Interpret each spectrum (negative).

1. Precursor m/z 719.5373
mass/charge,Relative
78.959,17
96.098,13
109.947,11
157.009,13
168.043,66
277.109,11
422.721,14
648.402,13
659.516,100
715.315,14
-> Lipid: SM 32:1;O2 (C37H75N2O6P, [M+HCOO]-).
Peak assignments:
- 78.959 = O3P-
- 168.043 = C4H11NO4P-
- 277.109 = C15H17O5-
- 659.516 = C36H72N2O6P- (C2H4O2 lost)

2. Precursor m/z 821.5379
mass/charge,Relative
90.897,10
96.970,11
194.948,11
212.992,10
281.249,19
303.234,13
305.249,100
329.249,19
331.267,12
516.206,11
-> Best ion formula, uncertain: C46H78O10P-.
Peak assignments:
- 96.970 = H2O4P-
- 281.249 = C18H33O2-
- 305.249 = C20H33O2-
- 329.249 = C22H33O2-

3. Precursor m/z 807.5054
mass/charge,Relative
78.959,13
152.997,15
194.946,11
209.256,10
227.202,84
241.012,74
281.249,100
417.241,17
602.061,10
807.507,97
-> Fragments are those of a phosphatidylinositol. Mass fits PI 14:0_18:1, C41H77O13P, as [M-H]-. Double-bond positions are not determined.
Peak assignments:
- 78.959 = O3P-
- 152.997 = C3H6O5P-
- 227.202 = C14H27O2-
- 241.012 = C6H10O8P-
- 281.249 = C18H33O2-
- 417.241 = C21H38O6P-
- 807.507 = C41H76O13P- precursor

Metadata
Organism or sample type: Homo sapiens
Acquired on: Thermo Q Exactive Orbitrap
Preparation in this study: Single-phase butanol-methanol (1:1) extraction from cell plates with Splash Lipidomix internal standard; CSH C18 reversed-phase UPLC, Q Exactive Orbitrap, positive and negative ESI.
Method: negative polarity, reversed-phase C18
Strain: LNCaP AI
Extract: butanol-methanol (1:1)
Material: LNCaP AI cells
Run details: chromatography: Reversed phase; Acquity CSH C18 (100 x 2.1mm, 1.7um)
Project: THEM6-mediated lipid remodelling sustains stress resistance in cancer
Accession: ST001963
